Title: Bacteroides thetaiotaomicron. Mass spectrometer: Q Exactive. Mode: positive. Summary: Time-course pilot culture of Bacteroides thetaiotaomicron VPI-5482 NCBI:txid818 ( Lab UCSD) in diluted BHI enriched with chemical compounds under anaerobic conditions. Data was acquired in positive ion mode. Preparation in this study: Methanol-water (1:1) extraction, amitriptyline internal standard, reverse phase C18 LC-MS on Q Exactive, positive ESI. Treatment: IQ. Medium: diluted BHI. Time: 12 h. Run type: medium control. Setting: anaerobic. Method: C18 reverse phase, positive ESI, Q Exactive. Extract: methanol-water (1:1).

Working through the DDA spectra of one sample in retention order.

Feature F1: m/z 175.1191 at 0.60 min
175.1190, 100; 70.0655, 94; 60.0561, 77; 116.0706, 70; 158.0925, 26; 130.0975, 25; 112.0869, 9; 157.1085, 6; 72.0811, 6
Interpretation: [M+H]+ of Arginine (C6H14N4O2); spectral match. NC(=N)NCCCC(N)C(=O)O. Compound class: Carboxylic acids and derivatives.
Peaks: 70.0655 C4H8N+ loss of C2H7N3O2; 72.0811 C4H10N+ loss of C2H5N3O2; 112.0869 C5H10N3+ loss of CH5NO2; 116.0706 C5H10NO2+ from *CCCC(N)C(=O)O; 130.0975 C5H12N3O+ loss of CH3NO; 157.1085 C6H13N4O+ loss of H2O; 158.0925 C6H12N3O2+ loss of NH3; 175.1190 precursor

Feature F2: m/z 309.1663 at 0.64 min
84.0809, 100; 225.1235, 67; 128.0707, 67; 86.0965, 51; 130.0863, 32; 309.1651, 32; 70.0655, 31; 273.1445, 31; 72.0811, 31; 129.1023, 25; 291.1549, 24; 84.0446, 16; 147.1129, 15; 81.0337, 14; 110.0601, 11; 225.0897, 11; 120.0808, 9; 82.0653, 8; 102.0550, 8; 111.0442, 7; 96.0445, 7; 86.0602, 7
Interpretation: [M+H]+ of C12H24N2O7. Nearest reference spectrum fructosyl-lysine, NC(CCCCNCC(=O)C(O)C(O)C(O)CO)C(=O)O; the fit is partial, so an isomer is as likely. Belongs to Organic acids and derivatives / Carboxylic acids and derivatives.
Peaks: 81.0337 C5H5O+; 82.0653 C5H8N+; 84.0809 C5H10N+; 86.0965 C5H12N+; 96.0445 C5H6NO+; 110.0601 C6H8NO+ loss of C6H17NO6; 111.0442 C6H7O2+ loss of C6H18N2O5; 128.0707 C6H10NO2+ loss of C6H15NO5; 130.0863 C6H12NO2+ loss of C6H13NO5; 147.1129 C6H15N2O2+ loss of C6H10O5; 225.1235 C11H17N2O3+ loss of CH8O4; 273.1445 C12H21N2O5+ loss of 2 H2O; 291.1549 C12H23N2O6+ loss of H2O; 309.1651 precursor

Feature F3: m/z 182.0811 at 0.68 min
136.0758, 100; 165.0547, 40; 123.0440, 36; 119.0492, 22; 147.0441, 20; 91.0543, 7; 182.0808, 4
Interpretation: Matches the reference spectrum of Tyrosine. Formula C9H11NO3, ion [M+H]+, structure NC(Cc1ccc(O)cc1)C(=O)O. Stereochemistry is not determined. Class: Organic acids and derivatives > Carboxylic acids and derivatives.
Peaks: 91.0543 C7H7+ loss of C2H5NO3; 119.0492 C8H7O+ loss of CH5NO2; 123.0440 C7H7O2+ loss of C2H5NO; 136.0758 C8H10NO+ loss of CH2O2; 147.0441 C9H7O2+ loss of H2O + NH3; 165.0547 C9H9O3+ loss of NH3; 182.0808 precursor
